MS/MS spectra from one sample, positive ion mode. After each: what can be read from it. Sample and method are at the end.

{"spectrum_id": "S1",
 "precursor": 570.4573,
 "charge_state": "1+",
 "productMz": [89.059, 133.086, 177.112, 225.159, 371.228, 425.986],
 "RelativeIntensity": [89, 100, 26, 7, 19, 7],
 "ann": ["C4H9O2+", "C6H13O3+", "C8H17O4+", "", "", ""]}
Assignment: Ion C29H64NO9+, likely [M+NH4]+ of C29H60O9; structure open. Class: Organooxygen compounds. Estimated probability 0.95. RT = 23.4 min Energy setting: 30.
Candidates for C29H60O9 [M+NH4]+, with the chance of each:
CCCCCCCCCCCC(C)OCCOCCOCCOCCOCCOCCOCCOCCO, p=0.26
CCCCCCCCCCCCCOCCOCCOCCOCCOCCOCCOCCOCCO, p=0.14
CCCCCCCCCCC(CC)OCCOCCOCCOCCOCCOCCOCCOCCO (in silico), p=0.04
CCCCCCC(CCCCCC)OCCOCCOCCOCCOCCOCCOCCOCCO (in silico), p=0.03
not listed, p=0.53

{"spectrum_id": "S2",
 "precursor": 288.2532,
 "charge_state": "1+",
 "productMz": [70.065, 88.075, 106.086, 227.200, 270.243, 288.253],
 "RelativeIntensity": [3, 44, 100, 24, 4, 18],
 "ann": ["C4H8N+", "C4H10NO+", "C4H12NO2+", "C14H27O2+ (loss of C2H7NO)", "C16H32NO2+ (loss of H2O)", "precursor"]}
Assignment: Neutral formula C16H33NO3 ([M+H]+); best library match Lauryl diethanolamide, SMILES CCCCCCCCCCCC(=O)N(CCO)CCO. Branching and double-bond position are not determined by this spectrum. (Lipids and lipid-like molecules / Fatty Acyls). RT = 23.4 min Energy setting: 30.

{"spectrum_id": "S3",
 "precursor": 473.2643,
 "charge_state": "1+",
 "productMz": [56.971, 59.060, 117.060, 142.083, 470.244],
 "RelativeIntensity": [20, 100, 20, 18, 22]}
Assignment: No annotation. RT = 23.4 min Energy setting: 30.

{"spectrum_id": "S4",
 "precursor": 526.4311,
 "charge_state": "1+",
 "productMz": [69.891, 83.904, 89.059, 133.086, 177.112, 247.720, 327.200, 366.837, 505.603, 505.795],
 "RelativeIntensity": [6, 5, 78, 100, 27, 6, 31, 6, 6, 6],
 "ann": ["", "", "", "", "", "", "C14H31O8+", "", "", ""]}
Assignment: Ion C27H60NO8+, likely [M+NH4]+ of C27H56O8; structure open. Class: Organooxygen compounds. Estimated probability 0.97. RT = 23.4 min Energy setting: 30.
Candidates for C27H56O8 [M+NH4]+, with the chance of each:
CCCCCCCCCCCCCOCCOCCOCCOCCOCCOCCOCCO, p=0.19
CCCCCCCCCCCC(C)OCCOCCOCCOCCOCCOCCOCCO (in silico), p=0.10
not listed, p=0.71

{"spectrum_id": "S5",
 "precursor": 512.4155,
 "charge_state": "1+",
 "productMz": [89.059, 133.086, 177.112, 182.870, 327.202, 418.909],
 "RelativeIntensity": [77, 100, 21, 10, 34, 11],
 "ann": ["C4H9O2+", "C6H13O3+", "C8H17O4+", "", "", ""]}
Assignment: Ion C26H58NO8+, likely [M+NH4]+ of C26H54O8; structure open. Class: Organooxygen compounds. Estimated probability 0.96. RT = 23.4 min Energy setting: 30.
Candidates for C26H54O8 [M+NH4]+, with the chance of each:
Dodecylheptaglycol, CCCCCCCCCCCCOCCOCCOCCOCCOCCOCCOCCO, p=0.30
CCCCCCCCCCC(C)OCCOCCOCCOCCOCCOCCOCCO (in silico), p=0.05
not listed, p=0.65

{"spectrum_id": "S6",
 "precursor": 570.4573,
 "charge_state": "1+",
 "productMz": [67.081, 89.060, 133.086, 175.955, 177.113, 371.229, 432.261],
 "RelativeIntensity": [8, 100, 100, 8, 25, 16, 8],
 "ann": ["", "C4H9O2+", "C6H13O3+", "", "C8H17O4+", "", ""]}
Assignment: Ion C29H64NO9+, likely [M+NH4]+ of C29H60O9; structure open. Class: Organooxygen compounds. Estimated probability 0.95. RT = 23.5 min Energy setting: 30.
Candidates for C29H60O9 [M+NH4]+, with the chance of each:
CCCCCCCCCCCC(C)OCCOCCOCCOCCOCCOCCOCCOCCO, p=0.26
CCCCCCCCCCCCCOCCOCCOCCOCCOCCOCCOCCOCCO, p=0.14
CCCCCCCCCCC(CC)OCCOCCOCCOCCOCCOCCOCCOCCO (in silico), p=0.04
CCCCCCC(CCCCCC)OCCOCCOCCOCCOCCOCCOCCOCCO (in silico), p=0.03
not listed, p=0.53

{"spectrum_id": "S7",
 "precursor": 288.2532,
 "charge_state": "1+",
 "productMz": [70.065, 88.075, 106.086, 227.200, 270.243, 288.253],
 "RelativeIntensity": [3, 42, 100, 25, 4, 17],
 "ann": ["C4H8N+", "C4H10NO+", "C4H12NO2+", "C14H27O2+ (loss of C2H7NO)", "C16H32NO2+ (loss of H2O)", "precursor"]}
Assignment: Putatively Lauryl diethanolamide (C16H33NO3, [M+H]+): CCCCCCCCCCCC(=O)N(CCO)CCO Chain, branch and double-bond positions are not determined. (Lipids and lipid-like molecules / Fatty Acyls). RT = 23.5 min Energy setting: 30.

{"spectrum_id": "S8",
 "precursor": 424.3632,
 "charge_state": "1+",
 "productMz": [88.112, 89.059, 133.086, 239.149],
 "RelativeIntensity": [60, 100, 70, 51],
 "ann": ["", "", "", "C10H23O6+"]}
Assignment: Ion formula C22H50NO6+; adduct and structure open. Class: Organooxygen compounds. Estimated probability 0.98. RT = 23.5 min Energy setting: 30.

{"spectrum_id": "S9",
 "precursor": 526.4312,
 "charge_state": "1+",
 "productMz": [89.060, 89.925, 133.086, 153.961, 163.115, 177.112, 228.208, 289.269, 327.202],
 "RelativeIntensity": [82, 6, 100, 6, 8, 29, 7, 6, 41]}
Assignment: Ion C27H60NO8+, likely [M+NH4]+ of C27H56O8; structure open. Class: Organooxygen compounds. Estimated probability 0.97. RT = 23.5 min Energy setting: 30.
Candidates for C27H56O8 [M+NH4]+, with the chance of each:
CCCCCCCCCCCCCOCCOCCOCCOCCOCCOCCOCCO, p=0.19
CCCCCCCCCCCC(C)OCCOCCOCCOCCOCCOCCOCCO (in silico), p=0.10
not listed, p=0.71

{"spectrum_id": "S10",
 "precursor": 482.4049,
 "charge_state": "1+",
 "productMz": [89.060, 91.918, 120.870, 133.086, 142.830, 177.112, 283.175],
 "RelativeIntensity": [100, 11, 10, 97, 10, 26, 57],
 "ann": ["", "", "", "", "", "", "C12H27O7+"]}
Assignment: Ion C25H56NO7+, likely [M+NH4]+ of C25H52O7; structure open. Class: Organooxygen compounds. Estimated probability 0.93. RT = 23.5 min Energy setting: 30.
Candidates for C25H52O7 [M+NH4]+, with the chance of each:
CCCCCCCCCCCCCOCCOCCOCCOCCOCCOCCO, p=0.28
CCCCCCCCCCCC(C)OCCOCCOCCOCCOCCOCCO (in silico), p=0.06
not listed, p=0.66

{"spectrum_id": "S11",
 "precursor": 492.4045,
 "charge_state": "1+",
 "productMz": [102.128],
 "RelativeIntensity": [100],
 "ann": ["C6H16N+"]}
Assignment: Ion formula probably C30H54NO4+. Estimated probability 0.65. RT = 23.5 min Energy setting: 30.

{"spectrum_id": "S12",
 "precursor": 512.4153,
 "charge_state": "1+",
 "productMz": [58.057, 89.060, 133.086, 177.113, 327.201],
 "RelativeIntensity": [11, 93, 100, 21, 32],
 "ann": ["", "C4H9O2+", "C6H13O3+", "C8H17O4+", "C14H31O8+"]}
Assignment: Ion C26H58NO8+, likely [M+NH4]+ of C26H54O8; structure open. Class: Organooxygen compounds. Estimated probability 0.96. RT = 23.5 min Energy setting: 30.
Candidates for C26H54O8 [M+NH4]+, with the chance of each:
Dodecylheptaglycol, CCCCCCCCCCCCOCCOCCOCCOCCOCCOCCOCCO, p=0.30
CCCCCCCCCCC(C)OCCOCCOCCOCCOCCOCCOCCO (in silico), p=0.05
not listed, p=0.65

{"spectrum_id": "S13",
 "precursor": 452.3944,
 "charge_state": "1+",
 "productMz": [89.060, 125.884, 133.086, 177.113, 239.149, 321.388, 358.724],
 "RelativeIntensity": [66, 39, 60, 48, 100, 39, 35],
 "ann": ["", "", "", "", "C10H23O6+", "", ""]}
Assignment: Ion C24H54NO6+, likely [M+NH4]+ of C24H50O6; structure open. Class: Organooxygen compounds. Estimated probability 0.93. RT = 23.5 min Energy setting: 30.
Candidates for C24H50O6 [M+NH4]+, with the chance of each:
CCCCCCCCCCCCCCOCCOCCOCCOCCOCCO, p=0.30
CCCCCCCCCCCCC(C)OCCOCCOCCOCCOCCO (in silico), p=0.06
CCCCCCCCCCCC(CC)OCCOCCOCCOCCOCCO (in silico), p=0.03
not listed, p=0.61

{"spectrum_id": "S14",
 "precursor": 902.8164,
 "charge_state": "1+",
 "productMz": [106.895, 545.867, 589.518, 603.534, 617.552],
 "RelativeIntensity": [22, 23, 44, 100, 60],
 "ann": ["", "", "C38H69O4+", "C39H71O4+", ""]}
Assignment: Lipid: TG 54:3 (C57H104O6, [M+NH4]+). Only the total of carbons and double bonds is known. RT = 23.5 min Energy setting: 30.

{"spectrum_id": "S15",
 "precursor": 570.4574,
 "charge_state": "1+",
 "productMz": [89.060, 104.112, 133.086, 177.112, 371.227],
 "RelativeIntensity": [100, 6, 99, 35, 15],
 "ann": ["C4H9O2+", "", "C6H13O3+", "C8H17O4+", "C16H35O9+"]}
Assignment: Ion C29H64NO9+, likely [M+NH4]+ of C29H60O9; structure open. Class: Organooxygen compounds. Estimated probability 0.95. RT = 23.5 min Energy setting: 30.
Candidates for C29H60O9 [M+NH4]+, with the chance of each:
CCCCCCCCCCCC(C)OCCOCCOCCOCCOCCOCCOCCOCCO, p=0.26
CCCCCCCCCCCCCOCCOCCOCCOCCOCCOCCOCCOCCO, p=0.14
CCCCCCCCCCC(CC)OCCOCCOCCOCCOCCOCCOCCOCCO (in silico), p=0.04
CCCCCCC(CCCCCC)OCCOCCOCCOCCOCCOCCOCCOCCO (in silico), p=0.03
not listed, p=0.53

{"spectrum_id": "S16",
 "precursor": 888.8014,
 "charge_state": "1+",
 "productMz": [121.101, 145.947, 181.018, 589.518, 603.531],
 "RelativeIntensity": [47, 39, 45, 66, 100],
 "ann": ["C9H13+", "", "", "C38H69O4+", ""]}
Assignment: triacylglycerol; TG 53:3; C56H102O6; [M+NH4]+. RT = 23.5 min Energy setting: 30.

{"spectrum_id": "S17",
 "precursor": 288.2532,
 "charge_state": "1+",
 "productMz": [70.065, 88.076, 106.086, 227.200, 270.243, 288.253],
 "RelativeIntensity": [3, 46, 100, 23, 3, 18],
 "ann": ["C4H8N+", "C4H10NO+", "C4H12NO2+", "C14H27O2+ (loss of C2H7NO)", "C16H32NO2+ (loss of H2O)", "precursor"]}
Assignment: Neutral formula C16H33NO3 ([M+H]+); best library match Lauryl diethanolamide, SMILES CCCCCCCCCCCC(=O)N(CCO)CCO. Chain, branch and double-bond positions are not determined. Belongs to Fatty Acyls. RT = 23.5 min Energy setting: 30.

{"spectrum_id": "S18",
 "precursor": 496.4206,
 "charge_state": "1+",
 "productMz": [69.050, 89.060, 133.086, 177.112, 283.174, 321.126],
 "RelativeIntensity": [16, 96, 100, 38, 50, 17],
 "ann": ["", "", "", "", "C12H27O7+", ""]}
Assignment: Ion C26H58NO7+, likely [M+NH4]+ of C26H54O7; structure open. Class: Organooxygen compounds. Estimated probability 0.90. RT = 23.5 min Energy setting: 30.
Candidates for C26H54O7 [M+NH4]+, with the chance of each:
3,6,9,12,15,18-Hexaoxadotriacontan-1-ol, CCCCCCCCCCCCCCOCCOCCOCCOCCOCCOCCO, p=0.30
CCCCCCCCCCCCC(C)OCCOCCOCCOCCOCCOCCO (in silico), p=0.07
not listed, p=0.63

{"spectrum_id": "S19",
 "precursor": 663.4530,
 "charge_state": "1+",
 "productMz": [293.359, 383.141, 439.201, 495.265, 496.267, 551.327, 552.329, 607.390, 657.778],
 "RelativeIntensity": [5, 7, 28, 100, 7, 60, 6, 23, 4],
 "ann": ["", "C22H24O4P+", "C26H32O4P+", "C30H40O4P+", "", "C34H48O4P+", "", "C38H56O4P+ (loss of C4H8)", ""]}
Assignment: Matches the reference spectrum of Tris(2,4-di-tert-butylphenyl)phosphate. Formula C42H63O4P, ion [M+H]+, structure CC(C)(C)c1ccc(OP(=O)(Oc2ccc(C(C)(C)C)cc2C(C)(C)C)Oc2ccc(C(C)(C)C)cc2C(C)(C)C)c(C(C)(C)C)c1. Stereochemistry is not determined. (Organic acids and derivatives / Organic phosphoric acids and derivatives). RT = 23.6 min Energy setting: 30.

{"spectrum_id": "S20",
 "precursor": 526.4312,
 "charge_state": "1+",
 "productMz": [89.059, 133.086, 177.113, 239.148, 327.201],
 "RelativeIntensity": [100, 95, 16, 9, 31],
 "ann": ["", "", "", "C10H23O6+", "C14H31O8+"]}
Assignment: Ion C27H60NO8+, likely [M+NH4]+ of C27H56O8; structure open. Class: Organooxygen compounds. Estimated probability 0.99. RT = 23.6 min Energy setting: 30.
Candidates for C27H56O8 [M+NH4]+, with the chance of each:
CCCCCCCCCCCCCOCCOCCOCCOCCOCCOCCOCCO, p=0.19
CCCCCCCCCCCC(C)OCCOCCOCCOCCOCCOCCOCCO (in silico), p=0.10
not listed, p=0.71

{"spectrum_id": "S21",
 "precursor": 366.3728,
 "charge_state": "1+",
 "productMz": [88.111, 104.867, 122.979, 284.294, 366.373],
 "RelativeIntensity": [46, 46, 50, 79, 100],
 "ann": ["C5H14N+", "", "", "C18H38NO+ (loss of C6H10)", "precursor"]}
Assignment: Ion formula C24H48NO+; adduct and structure open. Estimated probability 0.91. RT = 23.6 min Energy setting: 30.

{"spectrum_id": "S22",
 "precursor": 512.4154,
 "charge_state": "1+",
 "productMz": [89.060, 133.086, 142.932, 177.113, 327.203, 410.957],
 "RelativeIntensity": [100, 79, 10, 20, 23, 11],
 "ann": ["C4H9O2+", "C6H13O3+", "", "", "", ""]}
Assignment: Ion C26H58NO8+, likely [M+NH4]+ of C26H54O8; structure open. Class: Organooxygen compounds. Estimated probability 0.96. RT = 23.6 min Energy setting: 30.
Candidates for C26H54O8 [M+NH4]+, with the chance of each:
Dodecylheptaglycol, CCCCCCCCCCCCOCCOCCOCCOCCOCCOCCOCCO, p=0.30
CCCCCCCCCCC(C)OCCOCCOCCOCCOCCOCCOCCO (in silico), p=0.05
not listed, p=0.65

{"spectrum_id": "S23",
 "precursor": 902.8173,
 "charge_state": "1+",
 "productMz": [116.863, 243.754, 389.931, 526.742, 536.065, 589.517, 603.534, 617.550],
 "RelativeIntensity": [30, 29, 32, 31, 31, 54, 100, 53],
 "ann": ["", "", "", "", "", "C38H69O4+", "C39H71O4+", "C40H73O4+"]}
Assignment: Level 3: TG 54:3 | C57H104O6 | [M+NH4]+. Only the total of carbons and double bonds is known. RT = 23.6 min Energy setting: 30.

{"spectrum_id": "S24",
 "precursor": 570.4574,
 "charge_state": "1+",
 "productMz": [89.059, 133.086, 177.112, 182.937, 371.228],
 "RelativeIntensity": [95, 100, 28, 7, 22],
 "ann": ["C4H9O2+", "C6H13O3+", "C8H17O4+", "", ""]}
Assignment: Ion C29H64NO9+, likely [M+NH4]+ of C29H60O9; structure open. Class: Organooxygen compounds. Estimated probability 0.95. RT = 23.6 min Energy setting: 30.
Candidates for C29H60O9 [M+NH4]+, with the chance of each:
CCCCCCCCCCCC(C)OCCOCCOCCOCCOCCOCCOCCOCCO, p=0.26
CCCCCCCCCCCCCOCCOCCOCCOCCOCCOCCOCCOCCO, p=0.14
CCCCCCCCCCC(CC)OCCOCCOCCOCCOCCOCCOCCOCCO (in silico), p=0.04
CCCCCCC(CCCCCC)OCCOCCOCCOCCOCCOCCOCCOCCO (in silico), p=0.03
not listed, p=0.53

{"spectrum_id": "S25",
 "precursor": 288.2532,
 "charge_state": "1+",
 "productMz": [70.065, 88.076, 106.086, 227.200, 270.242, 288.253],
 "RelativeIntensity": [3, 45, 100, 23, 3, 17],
 "ann": ["C4H8N+", "C4H10NO+", "C4H12NO2+", "C14H27O2+ (loss of C2H7NO)", "C16H32NO2+ (loss of H2O)", "precursor"]}
Assignment: Lauryl diethanolamide, C16H33NO3, [M+H]+, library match (level 2). SMILES CCCCCCCCCCCC(=O)N(CCO)CCO Chain isomers are possible. Compound class: Lipids and lipid-like molecules / Fatty Acyls. RT = 23.6 min Energy setting: 30.

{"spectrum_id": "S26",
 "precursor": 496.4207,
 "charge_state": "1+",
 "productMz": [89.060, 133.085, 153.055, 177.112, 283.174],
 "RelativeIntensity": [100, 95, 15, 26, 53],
 "ann": ["", "", "C8H9O3+", "", "C12H27O7+"]}
Assignment: Ion C26H58NO7+, likely [M+NH4]+ of C26H54O7; structure open. Class: Organooxygen compounds. Estimated probability 0.91. RT = 23.6 min Energy setting: 30.
Candidates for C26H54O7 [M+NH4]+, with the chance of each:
3,6,9,12,15,18-Hexaoxadotriacontan-1-ol, CCCCCCCCCCCCCCOCCOCCOCCOCCOCCOCCO, p=0.30
CCCCCCCCCCCCC(C)OCCOCCOCCOCCOCCOCCO (in silico), p=0.07
not listed, p=0.63

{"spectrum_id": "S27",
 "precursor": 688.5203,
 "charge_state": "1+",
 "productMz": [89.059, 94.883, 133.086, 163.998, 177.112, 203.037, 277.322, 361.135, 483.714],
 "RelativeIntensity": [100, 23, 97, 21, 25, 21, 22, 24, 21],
 "ann": ["C4H9O2+", "", "C6H13O3+", "", "C8H17O4+", "", "", "", ""]}
Assignment: Ion formula C34H74NO12+; adduct and structure open. Class: Organooxygen compounds. Estimated probability 0.98. RT = 23.6 min Energy setting: 30.

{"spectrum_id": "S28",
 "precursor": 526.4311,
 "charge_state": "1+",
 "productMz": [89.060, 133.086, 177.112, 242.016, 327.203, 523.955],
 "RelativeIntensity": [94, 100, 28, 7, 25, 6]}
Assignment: Ion C27H60NO8+, likely [M+NH4]+ of C27H56O8; structure open. Class: Organooxygen compounds. Estimated probability 0.98. RT = 23.7 min Energy setting: 30.
Candidates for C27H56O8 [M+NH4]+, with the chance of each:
CCCCCCCCCCCCCOCCOCCOCCOCCOCCOCCOCCO, p=0.19
CCCCCCCCCCCC(C)OCCOCCOCCOCCOCCOCCOCCO (in silico), p=0.10
not listed, p=0.71

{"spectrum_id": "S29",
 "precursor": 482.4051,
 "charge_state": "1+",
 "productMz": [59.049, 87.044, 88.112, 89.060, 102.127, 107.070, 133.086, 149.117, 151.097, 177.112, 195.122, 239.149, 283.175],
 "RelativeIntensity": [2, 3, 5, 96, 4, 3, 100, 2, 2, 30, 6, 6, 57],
 "ann": ["", "", "", "", "", "", "", "", "", "", "C8H19O5+", "C10H23O6+", "C12H27O7+"]}
Assignment: Ion C25H56NO7+, likely [M+NH4]+ of C25H52O7; structure open. Class: Organooxygen compounds. Estimated probability 0.93. RT = 23.7 min Energy setting: 30.
Candidates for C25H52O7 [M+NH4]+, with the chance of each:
CCCCCCCCCCCCCOCCOCCOCCOCCOCCOCCO, p=0.28
CCCCCCCCCCCC(C)OCCOCCOCCOCCOCCOCCO (in silico), p=0.06
not listed, p=0.66

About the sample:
Source: Caenorhabditis elegans
Mass spectrometer: Thermo Orbitrap ID-X Tribrid
This injection: genotype: wild type; method: positive mode lipidomics, C18; material: whole worms (day 1 adults); time: day 1 adult; medium: NGM plates with OP50, 51 mM NaCl; chromatography: Reversed phase; Thermo Accucore Vanquish C18+ UHPLC (100 x 2.1mm, 1.5um)
Title: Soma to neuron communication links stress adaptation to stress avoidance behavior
